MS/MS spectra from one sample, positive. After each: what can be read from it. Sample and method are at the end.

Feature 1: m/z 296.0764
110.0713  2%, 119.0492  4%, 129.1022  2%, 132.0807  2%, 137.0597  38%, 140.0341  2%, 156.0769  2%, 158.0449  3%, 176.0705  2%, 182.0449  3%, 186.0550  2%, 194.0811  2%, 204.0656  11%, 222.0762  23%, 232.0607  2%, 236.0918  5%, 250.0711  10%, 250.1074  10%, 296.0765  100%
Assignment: Ion C13H14NO7+, likely [M+H]+ of C13H13NO7; structure open. Confidence 0.76. Eluted at 0.6 min.
Peaks: 119.0492: C8H7O+; 132.0807: C9H10N+; 137.0597: C8H9O2+; 140.0341: C6H6NO3+; 158.0449: C6H8NO4+; 176.0705: C10H10NO2+; 182.0449: C8H8NO4+; 186.0550: C11H8NO2+; 194.0811: C10H12NO3+; 204.0656: C11H10NO3+ (loss of C2H4O4); 222.0762: C11H12NO4+ (loss of C2H2O3); 232.0607: C12H10NO4+ (loss of CH2O2 + H2O); 250.0711: C12H12NO5+ (loss of CH2O2); 296.0765: C13H14NO7+ (precursor)

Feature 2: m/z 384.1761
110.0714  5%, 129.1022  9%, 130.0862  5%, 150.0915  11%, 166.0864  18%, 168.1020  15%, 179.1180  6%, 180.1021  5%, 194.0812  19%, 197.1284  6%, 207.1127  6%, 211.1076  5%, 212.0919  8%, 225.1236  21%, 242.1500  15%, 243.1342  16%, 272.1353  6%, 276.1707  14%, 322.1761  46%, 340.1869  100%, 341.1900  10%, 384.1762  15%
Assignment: Ion formula C17H26N3O7+; adduct and structure open. Confidence 0.97. Eluted at 1.3 min.
Peaks: 110.0714: C5H8N3+; 130.0862: C6H12NO2+; 150.0915: C9H12NO+; 166.0864: C9H12NO2+; 168.1020: C9H14NO2+; 179.1180: C10H15N2O+; 180.1021: C10H14NO2+; 194.0812: C10H12NO3+; 197.1284: C10H17N2O2+; 207.1127: C11H15N2O2+; 211.1076: C10H15N2O3+; 212.0919: C10H14NO4+; 225.1236: C11H17N2O3+; 242.1500: C11H20N3O3+; 243.1342: C11H19N2O4+; 276.1707: C15H22N3O2+; 322.1761: C16H24N3O4+ (loss of CH2O3); 340.1869: C16H26N3O5+ (loss of CO2); 384.1762: C17H26N3O7+ (precursor)

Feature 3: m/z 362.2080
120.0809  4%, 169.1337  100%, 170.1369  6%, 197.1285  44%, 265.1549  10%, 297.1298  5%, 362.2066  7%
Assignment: Ion C19H28N3O4+, likely [M+H]+ of C19H27N3O4; structure open. Confidence 0.94. Eluted at 2.5 min.
Possible structures for C19H27N3O4 [M+H]+ (probability): Pro-Val-Phe, CC(C)C(NC(=O)C1CCCN1)C(=O)NC(Cc1ccccc1)C(=O)O 0.47; not listed 0.53
Peaks: 169.1337: C9H17N2O+; 197.1285: C10H17N2O2+; 265.1549: C14H21N2O3+ (loss of C5H7NO); 362.2066: C19H28N3O4+ (precursor)

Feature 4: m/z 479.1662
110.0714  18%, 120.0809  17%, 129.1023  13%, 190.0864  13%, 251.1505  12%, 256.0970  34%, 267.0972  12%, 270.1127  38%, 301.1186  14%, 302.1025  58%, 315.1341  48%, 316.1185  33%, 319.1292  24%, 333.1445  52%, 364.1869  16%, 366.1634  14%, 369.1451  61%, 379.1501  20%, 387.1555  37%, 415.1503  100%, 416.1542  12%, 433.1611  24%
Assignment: Ion C22H27N2O10+, likely [M+H]+ of C22H26N2O10; structure open. Confidence 0.87. Eluted at 2.8 min.
Peaks: 190.0864: C11H12NO2+; 256.0970: C15H14NO3+; 267.0972: C12H15N2O5+; 270.1127: C16H16NO3+; 301.1186: C16H17N2O4+; 302.1025: C16H16NO5+; 315.1341: C17H19N2O4+; 316.1185: C17H18NO5+; 319.1292: C16H19N2O5+; 333.1445: C17H21N2O5+; 369.1451: C20H21N2O5+; 379.1501: C18H23N2O7+; 387.1555: C20H23N2O6+ (loss of C2H4O4); 415.1503: C21H23N2O7+ (loss of CH2O2 + H2O); 433.1611: C21H25N2O8+ (loss of CH2O2)

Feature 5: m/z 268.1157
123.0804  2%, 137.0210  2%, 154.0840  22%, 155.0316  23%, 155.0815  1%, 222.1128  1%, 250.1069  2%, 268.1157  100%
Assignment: Ion C11H19NNaO5+, likely [M+Na]+ of C11H19NO5; structure open. Likely class: Carboxylic acids and derivatives. Confidence 0.99. Eluted at 3.0 min.
Peaks: 123.0804: C8H11O+; 137.0210: C5H6NaO3+; 154.0840: C6H13NNaO2+; 155.0316: C5H8NaO4+; 268.1157: C11H19NNaO5+ (precursor)

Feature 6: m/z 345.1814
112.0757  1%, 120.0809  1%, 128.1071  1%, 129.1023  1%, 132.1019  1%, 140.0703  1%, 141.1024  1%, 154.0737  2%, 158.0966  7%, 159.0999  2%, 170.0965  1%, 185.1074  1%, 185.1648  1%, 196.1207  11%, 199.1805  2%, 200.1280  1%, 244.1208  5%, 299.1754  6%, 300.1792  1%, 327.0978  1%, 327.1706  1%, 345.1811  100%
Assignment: Ion C19H25N2O4+, likely [M+H]+ of C19H24N2O4; structure open. Confidence 0.84. Eluted at 3.2 min.
Peaks: 112.0757: C6H10NO+; 128.1071: C7H14NO+; 132.1019: C6H14NO2+; 140.0703: C7H10NO2+; 141.1024: C7H13N2O+; 154.0737: C7H10N2O2+•; 158.0966: C11H12N+; 170.0965: C12H12N+; 185.1074: C12H13N2+; 196.1207: C10H16N2O2+•; 200.1280: C10H18NO3+; 244.1208: C14H16N2O2+•; 299.1754: C18H23N2O2+ (loss of CH2O2); 327.1706: C19H23N2O3+ (loss of H2O); 345.1811: C19H25N2O4+ (precursor)

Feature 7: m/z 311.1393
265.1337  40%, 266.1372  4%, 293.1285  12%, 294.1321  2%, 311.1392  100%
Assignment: Ion C18H19N2O3+, likely [M+H]+ of C18H18N2O3; structure open. Confidence 0.83. Eluted at 3.6 min.
Peaks: 265.1337: C17H17N2O+ (loss of CH2O2); 293.1285: C18H17N2O2+ (loss of H2O); 311.1392: C18H19N2O3+ (precursor)

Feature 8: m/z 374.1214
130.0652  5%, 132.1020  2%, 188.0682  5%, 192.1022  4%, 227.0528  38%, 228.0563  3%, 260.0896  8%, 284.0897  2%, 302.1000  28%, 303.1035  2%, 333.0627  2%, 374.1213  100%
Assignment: Ion C17H21NNaO7+, likely [M+Na]+ of C17H21NO7; structure open. Confidence 0.96. Eluted at 4.0 min.
Peaks: 130.0652: C9H8N+; 132.1020: C6H14NO2+; 188.0682: C9H11NNaO2+; 192.1022: C11H14NO2+; 227.0528: C8H12NaO6+; 260.0896: C12H15NNaO4+; 284.0897: C14H15NNaO4+ (loss of C3H6O3); 302.1000: C14H17NNaO5+ (loss of C3H4O2); 374.1213: C17H21NNaO7+ (precursor)

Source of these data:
Organism: Streptomyces sp. BK215
Acquired on: Q Exactive
Preparation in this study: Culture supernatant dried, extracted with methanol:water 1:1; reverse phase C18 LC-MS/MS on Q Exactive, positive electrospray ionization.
Extract: methanol-water (1:1)
Medium: R2A
Method: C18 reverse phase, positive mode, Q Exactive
Material: culture supernatant
Strain: Streptomyces sp. BK215
Data set: Populus trees 153 microbial isolates
